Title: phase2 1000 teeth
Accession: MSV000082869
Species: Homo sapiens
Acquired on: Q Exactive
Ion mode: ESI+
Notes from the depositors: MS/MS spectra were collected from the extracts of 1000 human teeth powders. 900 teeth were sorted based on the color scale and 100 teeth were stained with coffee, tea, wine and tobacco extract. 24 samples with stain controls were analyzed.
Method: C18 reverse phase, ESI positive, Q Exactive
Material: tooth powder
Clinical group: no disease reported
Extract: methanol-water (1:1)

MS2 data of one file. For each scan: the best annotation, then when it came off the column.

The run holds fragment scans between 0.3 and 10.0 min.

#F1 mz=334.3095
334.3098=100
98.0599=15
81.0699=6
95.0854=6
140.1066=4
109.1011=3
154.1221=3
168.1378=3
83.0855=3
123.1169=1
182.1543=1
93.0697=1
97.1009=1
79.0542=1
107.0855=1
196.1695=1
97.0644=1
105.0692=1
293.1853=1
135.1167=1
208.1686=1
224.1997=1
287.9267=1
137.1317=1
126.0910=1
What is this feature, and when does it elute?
Ion formula C22H40NO+; adduct and structure open. Likely class: Pyrrolidines. RT 6.8 min.
Peaks: m/z 79.0542 C6H7+ | m/z 81.0699 C6H9+ | m/z 83.0855 C6H11+ | m/z 93.0697 C7H9+ | m/z 95.0854 C7H11+ | m/z 97.0644 C6H9O+ | m/z 97.1009 C7H13+ | m/z 98.0599 C5H8NO+ | m/z 105.0692 C8H9+ | m/z 107.0855 C8H11+ | m/z 109.1011 C8H13+ | m/z 123.1169 C9H15+ | m/z 126.0910 C7H12NO+ | m/z 135.1167 C10H15+ | m/z 137.1317 C10H17+ | m/z 140.1066 C8H14NO+ | m/z 154.1221 C9H16NO+ | m/z 168.1378 C10H18NO+ | m/z 182.1543 C11H20NO+ | m/z 196.1695 C12H22NO+ | m/z 208.1686 C13H22NO+ | m/z 224.1997 C14H26NO+ | m/z 334.3098 C22H40NO+ precursor

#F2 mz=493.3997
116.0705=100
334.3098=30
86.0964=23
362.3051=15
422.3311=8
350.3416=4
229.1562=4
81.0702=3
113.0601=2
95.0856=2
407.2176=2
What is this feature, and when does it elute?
Ion C29H53N2O4+, likely [M+H]+ of C29H52N2O4; structure open. RT 6.7 min.
Peaks: m/z 86.0964 C5H12N+ | m/z 116.0705 C5H10NO2+ | m/z 334.3098 C22H40NO+ | m/z 350.3416 C23H44NO+ | m/z 362.3051 C23H40NO2+

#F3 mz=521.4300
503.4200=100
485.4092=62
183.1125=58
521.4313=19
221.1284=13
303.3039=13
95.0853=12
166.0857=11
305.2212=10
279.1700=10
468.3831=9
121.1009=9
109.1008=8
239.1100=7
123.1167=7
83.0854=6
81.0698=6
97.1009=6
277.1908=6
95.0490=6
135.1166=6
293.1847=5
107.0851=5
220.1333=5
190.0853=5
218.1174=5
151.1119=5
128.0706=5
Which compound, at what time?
Ion formula C31H57N2O4+; adduct and structure open. RT 7.4 min.
Peaks: m/z 81.0698 C6H9+ | m/z 83.0854 C6H11+ | m/z 95.0490 C6H7O+ | m/z 95.0853 C7H11+ | m/z 97.1009 C7H13+ | m/z 107.0851 C8H11+ | m/z 109.1008 C8H13+ | m/z 121.1009 C9H13+ | m/z 123.1167 C9H15+ | m/z 128.0706 C6H10NO2+ | m/z 135.1166 C10H15+ | m/z 151.1119 C10H15O+ | m/z 166.0857 C9H12NO2+ | m/z 183.1125 C9H15N2O2+ | m/z 190.0853 C11H12NO2+ | m/z 218.1174 C13H16NO2+ | m/z 220.1333 C13H18NO2+ | m/z 221.1284 C12H17N2O2+ | m/z 277.1908 C16H25N2O2+ | m/z 279.1700 C15H23N2O3+ | m/z 293.1847 C16H25N2O3+ | m/z 303.3039 C22H39+ | m/z 305.2212 C18H29N2O2+ | m/z 468.3831 C31H50NO2+ loss of 2 H2O + NH3 | m/z 485.4092 C31H53N2O2+ loss of 2 H2O | m/z 503.4200 C31H55N2O3+ loss of H2O | m/z 521.4313 C31H57N2O4+ precursor

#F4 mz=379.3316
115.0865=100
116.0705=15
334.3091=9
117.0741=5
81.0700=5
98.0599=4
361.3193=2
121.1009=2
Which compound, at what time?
Formula C23H42N2O2 ([M+H]+), rings plus double bonds: 4. No structure assigned. RT 6.2 min.
Peaks: m/z 81.0700 C6H9+ | m/z 98.0599 C5H8NO+ | m/z 115.0865 C5H11N2O+ | m/z 116.0705 C5H10NO2+ | m/z 334.3091 C22H40NO+ loss of CH3NO

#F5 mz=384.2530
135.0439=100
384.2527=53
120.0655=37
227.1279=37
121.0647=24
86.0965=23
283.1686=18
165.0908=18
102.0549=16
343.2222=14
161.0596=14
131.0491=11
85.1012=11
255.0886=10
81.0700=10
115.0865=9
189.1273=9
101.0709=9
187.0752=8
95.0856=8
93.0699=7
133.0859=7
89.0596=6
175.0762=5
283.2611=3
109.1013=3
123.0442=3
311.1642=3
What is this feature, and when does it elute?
[M+H]+ of C24H33NO3: guineensine, CC(C)CNC(=O)C=CC=CCCCCCCC=Cc1ccc2c(c1)OCO2, or an isomer much like it. RT 5.9 min.
Structure candidates for C24H33NO3 [M+H]+, most likely first: guineensine, CC(C)CNC(=O)C=CC=CCCCCCCC=Cc1ccc2c(c1)OCO2 (34%) | not listed (66%)
Peaks: m/z 81.0700 C6H9+ | m/z 85.1012 C6H13+ | m/z 86.0965 C5H12N+ | m/z 93.0699 C7H9+ | m/z 95.0856 C7H11+ | m/z 102.0549 C4H8NO2+ | m/z 120.0655 C4H10NO3+ | m/z 121.0647 C8H9O+ | m/z 131.0491 C9H7O+ | m/z 135.0439 C8H7O2+ | m/z 161.0596 C10H9O2+ | m/z 165.0908 C10H13O2+ | m/z 187.0752 C12H11O2+ | m/z 189.1273 C13H17O+ | m/z 283.1686 C19H23O2+ | m/z 384.2527 C24H34NO3+ precursor

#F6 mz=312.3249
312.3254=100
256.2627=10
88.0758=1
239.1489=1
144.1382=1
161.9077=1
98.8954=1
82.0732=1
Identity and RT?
Ion C20H42NO+, likely [M+H]+ of C20H41NO; structure open. RT 7.0 min.
Structure candidates for C20H41NO [M+H]+, most likely first: Palmitamide, N-isobutyl-, CCCCCCCCCCCCCCCC(=O)NCC(C)C (10%) | N-butylhexadecanamide, CCCCCCCCCCCCCCCC(=O)NCCCC (5%) | not listed (85%)
Peaks: m/z 88.0758 C4H10NO+ | m/z 144.1382 C8H18NO+ | m/z 256.2627 C16H34NO+ loss of C4H8 | m/z 312.3254 C20H42NO+ precursor

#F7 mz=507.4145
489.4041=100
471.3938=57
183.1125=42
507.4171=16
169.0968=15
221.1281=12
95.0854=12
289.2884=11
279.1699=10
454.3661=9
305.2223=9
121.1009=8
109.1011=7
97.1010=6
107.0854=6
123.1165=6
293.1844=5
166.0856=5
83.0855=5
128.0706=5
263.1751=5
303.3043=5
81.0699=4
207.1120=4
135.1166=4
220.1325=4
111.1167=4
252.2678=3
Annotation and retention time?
Ion formula C30H55N2O4+; adduct and structure open. RT 7.2 min.
Peaks: m/z 81.0699 C6H9+ | m/z 83.0855 C6H11+ | m/z 95.0854 C7H11+ | m/z 97.1010 C7H13+ | m/z 107.0854 C8H11+ | m/z 109.1011 C8H13+ | m/z 121.1009 C9H13+ | m/z 123.1165 C9H15+ | m/z 128.0706 C6H10NO2+ | m/z 135.1166 C10H15+ | m/z 166.0856 C9H12NO2+ | m/z 169.0968 C8H13N2O2+ | m/z 183.1125 C9H15N2O2+ | m/z 207.1120 C11H15N2O2+ | m/z 221.1281 C12H17N2O2+ | m/z 263.1751 C15H23N2O2+ | m/z 279.1699 C15H23N2O3+ | m/z 289.2884 C21H37+ | m/z 293.1844 C16H25N2O3+ | m/z 303.3043 C22H39+ | m/z 305.2223 C18H29N2O2+ | m/z 454.3661 C30H48NO2+ loss of 2 H2O + NH3 | m/z 471.3938 C30H51N2O2+ loss of 2 H2O | m/z 489.4041 C30H53N2O3+ loss of H2O | m/z 507.4171 C30H55N2O4+ precursor

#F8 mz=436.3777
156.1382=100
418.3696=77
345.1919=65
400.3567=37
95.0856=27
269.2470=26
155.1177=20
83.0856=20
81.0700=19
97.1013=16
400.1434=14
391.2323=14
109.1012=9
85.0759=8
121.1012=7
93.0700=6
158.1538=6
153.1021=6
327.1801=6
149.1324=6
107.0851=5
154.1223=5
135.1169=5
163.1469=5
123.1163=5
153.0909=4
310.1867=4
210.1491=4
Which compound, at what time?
Ion formula C27H50NO3+; adduct and structure open. RT 6.4 min.
Structure candidates, most likely first: Haloxyline b, O=C(C=CC=CCCCCCCCCCCCCCCCCCO)N1CCCC(O)C1 as [M+H]+ (5%) | 7alpha,25-dihydroxycholesterol, CC(CCCC(C)(C)O)C1CCC2C3C(O)C=C4CC(O)CCC4(C)C3CCC12C as [M+NH4]+ (5%) | not listed (90%)
Peaks: m/z 81.0700 C6H9+ | m/z 83.0856 C6H11+ | m/z 93.0700 C7H9+ | m/z 95.0856 C7H11+ | m/z 97.1013 C7H13+ | m/z 107.0851 C8H11+ | m/z 109.1012 C8H13+ | m/z 121.1012 C9H13+ | m/z 123.1163 C9H15+ | m/z 135.1169 C10H15+ | m/z 149.1324 C11H17+ | m/z 153.0909 C9H13O2+ | m/z 154.1223 C9H16NO+ | m/z 156.1382 C9H18NO+ | m/z 158.1538 C9H20NO+ | m/z 163.1469 C12H19+ | m/z 210.1491 C12H20NO2+ | m/z 269.2470 C17H33O2+ | m/z 400.3567 C27H46NO+ loss of 2 H2O

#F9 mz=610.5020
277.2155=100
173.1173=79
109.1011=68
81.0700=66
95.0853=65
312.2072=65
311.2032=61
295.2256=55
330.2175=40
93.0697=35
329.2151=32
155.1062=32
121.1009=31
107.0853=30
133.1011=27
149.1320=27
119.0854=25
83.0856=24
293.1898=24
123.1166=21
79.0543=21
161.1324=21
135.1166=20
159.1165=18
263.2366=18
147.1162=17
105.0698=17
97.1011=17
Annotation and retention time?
Ion C36H68NO6+, likely [M+NH4]+ of C36H64O6; structure open. RT 7.3 min.
Peaks: m/z 79.0543 C6H7+ | m/z 81.0700 C6H9+ | m/z 83.0856 C6H11+ | m/z 93.0697 C7H9+ | m/z 95.0853 C7H11+ | m/z 97.1011 C7H13+ | m/z 105.0698 C8H9+ | m/z 107.0853 C8H11+ | m/z 109.1011 C8H13+ | m/z 119.0854 C9H11+ | m/z 121.1009 C9H13+ | m/z 123.1166 C9H15+ | m/z 133.1011 C10H13+ | m/z 135.1166 C10H15+ | m/z 147.1162 C11H15+ | m/z 149.1320 C11H17+ | m/z 155.1062 C9H15O2+ | m/z 159.1165 C12H15+ | m/z 161.1324 C12H17+ | m/z 173.1173 C9H17O3+ | m/z 263.2366 C18H31O+ | m/z 277.2155 C18H29O2+ | m/z 293.1898 C21H25O+ | m/z 295.2256 C18H31O3+ | m/z 312.2072 C21H28O2+• | m/z 330.2175 C21H30O3+•

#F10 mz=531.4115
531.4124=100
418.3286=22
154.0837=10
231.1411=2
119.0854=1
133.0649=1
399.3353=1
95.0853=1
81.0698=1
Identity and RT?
Ion C30H56N2NaO4+, likely [M+Na]+ of C30H56N2O4; structure open. Likely class: Carboxylic acids and derivatives. RT 6.9 min.
Structure candidates for C30H56N2O4 [M+Na]+, most likely first: CCCCCCCCC=CCCCCCCCC(=O)NC(C(=O)NC(C(=O)O)C(C)CC)C(C)CC (in silico) (7%) | CCCCCCCCC=CCCCCCCCC(=O)NC(C(=O)NC(CC(C)C)C(=O)O)C(C)CC (in silico) (6%) | CCCCCCCCC=CCCCCCCCC(=O)NC(CC(C)C)C(=O)NC(CC(C)C)C(=O)O (in silico) (3%) | CCCCCCCCC=CCCCCCCCC(=O)NC(CC(C)C)C(=O)NC(C(=O)O)C(C)CC (in silico) (3%) | not listed (81%)
Peaks: m/z 119.0854 C9H11+ | m/z 133.0649 C9H9O+ | m/z 154.0837 C6H13NNaO2+ | m/z 418.3286 C24H45NNaO3+ | m/z 531.4124 C30H56N2NaO4+ precursor

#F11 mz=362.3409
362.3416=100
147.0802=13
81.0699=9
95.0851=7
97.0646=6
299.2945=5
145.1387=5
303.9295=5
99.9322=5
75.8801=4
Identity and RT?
Ion formula C24H44NO+; adduct and structure open. RT 7.2 min.
Peaks: m/z 81.0699 C6H9+ | m/z 95.0851 C7H11+ | m/z 97.0646 C6H9O+ | m/z 147.0802 C10H11O+ | m/z 362.3416 C24H44NO+ precursor

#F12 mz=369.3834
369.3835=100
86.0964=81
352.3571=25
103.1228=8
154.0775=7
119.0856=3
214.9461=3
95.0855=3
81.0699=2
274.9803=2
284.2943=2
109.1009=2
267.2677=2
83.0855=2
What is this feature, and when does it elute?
Ion C23H49N2O+, likely [M+H]+ of C23H48N2O; structure open. Likely class: Fatty Acyls. RT 5.7 min.
Peaks: m/z 86.0964 C5H12N+ | m/z 103.1228 C5H15N2+ | m/z 352.3571 C23H46NO+ loss of NH3 | m/z 369.3835 C23H49N2O+ precursor

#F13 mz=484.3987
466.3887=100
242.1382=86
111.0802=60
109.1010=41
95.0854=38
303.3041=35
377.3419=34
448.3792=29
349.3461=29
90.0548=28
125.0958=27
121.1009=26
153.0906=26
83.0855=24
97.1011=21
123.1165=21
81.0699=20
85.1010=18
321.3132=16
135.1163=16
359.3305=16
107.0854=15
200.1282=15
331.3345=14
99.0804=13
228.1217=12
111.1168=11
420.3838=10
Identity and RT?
Ion C28H54NO5+, likely [M+H]+ of C28H53NO5; structure open. RT 7.0 min.
Peaks: m/z 81.0699 C6H9+ | m/z 83.0855 C6H11+ | m/z 85.1010 C6H13+ | m/z 90.0548 C3H8NO2+ | m/z 95.0854 C7H11+ | m/z 97.1011 C7H13+ | m/z 99.0804 C6H11O+ | m/z 107.0854 C8H11+ | m/z 109.1010 C8H13+ | m/z 111.0802 C7H11O+ | m/z 111.1168 C8H15+ | m/z 121.1009 C9H13+ | m/z 123.1165 C9H15+ | m/z 125.0958 C8H13O+ | m/z 135.1163 C10H15+ | m/z 153.0906 C9H13O2+ | m/z 200.1282 C10H18NO3+ | m/z 228.1217 C11H18NO4+ | m/z 242.1382 C12H20NO4+ | m/z 303.3041 C22H39+ | m/z 331.3345 C24H43+ | m/z 349.3461 C24H45O+ | m/z 359.3305 C25H43O+ | m/z 377.3419 C25H45O2+ | m/z 420.3838 C27H50NO2+ loss of CH2O2 + H2O | m/z 448.3792 C28H50NO3+ loss of 2 H2O | m/z 466.3887 C28H52NO4+ loss of H2O

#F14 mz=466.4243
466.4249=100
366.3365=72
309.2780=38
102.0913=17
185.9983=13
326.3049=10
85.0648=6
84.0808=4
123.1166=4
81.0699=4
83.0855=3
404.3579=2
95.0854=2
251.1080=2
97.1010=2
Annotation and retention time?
Ion C29H56NO3+, likely [M+H]+ of C29H55NO3; structure open. RT 6.0 min.
Structure candidates for C29H55NO3 [M+H]+, most likely first: CCCCCCCCC=CCCCCCCCC(=O)OCCN1C(C)(C)CC(O)CC1(C)C (in silico) (17%) | not listed (83%)
Peaks: m/z 81.0699 C6H9+ | m/z 83.0855 C6H11+ | m/z 84.0808 C5H10N+ | m/z 85.0648 C5H9O+ | m/z 102.0913 C5H12NO+ | m/z 123.1166 C9H15+ | m/z 309.2780 C20H37O2+ | m/z 326.3049 C20H40NO2+ | m/z 366.3365 C23H44NO2+ | m/z 466.4249 C29H56NO3+ precursor

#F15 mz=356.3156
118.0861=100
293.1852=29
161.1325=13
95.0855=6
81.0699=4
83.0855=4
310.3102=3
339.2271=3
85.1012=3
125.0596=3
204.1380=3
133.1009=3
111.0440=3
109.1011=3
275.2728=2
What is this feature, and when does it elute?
C21H41NO3, [M+H]+: CCCCCCCCCCCCCCCC(=O)NC(C(=O)O)C(C)C or an isomer (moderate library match). The spectrum does not place double bonds or branches. RT 6.4 min.
Peaks: m/z 81.0699 C6H9+ | m/z 83.0855 C6H11+ | m/z 85.1012 C6H13+ | m/z 95.0855 C7H11+ | m/z 109.1011 C8H13+ | m/z 118.0861 C5H12NO2+ | m/z 310.3102 C20H40NO+ loss of CH2O2

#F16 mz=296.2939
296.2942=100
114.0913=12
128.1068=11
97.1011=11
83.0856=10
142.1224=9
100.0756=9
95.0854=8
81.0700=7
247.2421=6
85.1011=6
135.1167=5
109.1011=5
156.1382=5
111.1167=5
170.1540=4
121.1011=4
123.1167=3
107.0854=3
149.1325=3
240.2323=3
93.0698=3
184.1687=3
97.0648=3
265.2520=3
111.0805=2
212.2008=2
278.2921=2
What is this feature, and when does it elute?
Ion C19H38NO+, likely [M+H]+ of C19H37NO; structure open. RT 6.5 min.
Peaks: m/z 81.0700 C6H9+ | m/z 83.0856 C6H11+ | m/z 85.1011 C6H13+ | m/z 93.0698 C7H9+ | m/z 95.0854 C7H11+ | m/z 97.0648 C6H9O+ | m/z 97.1011 C7H13+ | m/z 100.0756 C5H10NO+ | m/z 107.0854 C8H11+ | m/z 109.1011 C8H13+ | m/z 111.0805 C7H11O+ | m/z 111.1167 C8H15+ | m/z 114.0913 C6H12NO+ | m/z 121.1011 C9H13+ | m/z 123.1167 C9H15+ | m/z 128.1068 C7H14NO+ | m/z 135.1167 C10H15+ | m/z 142.1224 C8H16NO+ | m/z 149.1325 C11H17+ | m/z 156.1382 C9H18NO+ | m/z 170.1540 C10H20NO+ | m/z 184.1687 C11H22NO+ | m/z 212.2008 C13H26NO+ loss of C6H12 | m/z 240.2323 C15H30NO+ loss of C4H8 | m/z 247.2421 C18H31+ loss of CH7NO | m/z 265.2520 C18H33O+ loss of CH5N | m/z 296.2942 C19H38NO+ precursor

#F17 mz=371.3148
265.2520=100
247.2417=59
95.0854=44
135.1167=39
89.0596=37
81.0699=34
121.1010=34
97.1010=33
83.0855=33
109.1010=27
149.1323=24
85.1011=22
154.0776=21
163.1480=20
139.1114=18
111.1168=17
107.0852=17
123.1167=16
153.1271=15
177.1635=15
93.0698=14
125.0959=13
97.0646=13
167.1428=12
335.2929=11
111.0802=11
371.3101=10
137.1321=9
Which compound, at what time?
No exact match. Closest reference: MG 18:1 ([M+H]+ 357.2999), shifted by +14.0157 (+CH2). Formula C22H42O4, [M+H]+. Likely change: one more CH2 (methylated form or homolog). The scaffold is a hypothesis. RT 6.9 min.
Peaks: m/z 81.0699 C6H9+ | m/z 83.0855 C6H11+ | m/z 85.1011 C6H13+ | m/z 93.0698 C7H9+ | m/z 95.0854 C7H11+ | m/z 97.0646 C6H9O+ | m/z 97.1010 C7H13+ | m/z 107.0852 C8H11+ | m/z 109.1010 C8H13+ | m/z 111.0802 C7H11O+ | m/z 111.1168 C8H15+ | m/z 121.1010 C9H13+ | m/z 123.1167 C9H15+ | m/z 125.0959 C8H13O+ | m/z 135.1167 C10H15+ | m/z 137.1321 C10H17+ | m/z 139.1114 C9H15O+ | m/z 149.1323 C11H17+ | m/z 153.1271 C10H17O+ | m/z 163.1480 C12H19+ | m/z 167.1428 C11H19O+ | m/z 177.1635 C13H21+ | m/z 265.2520 C18H33O+
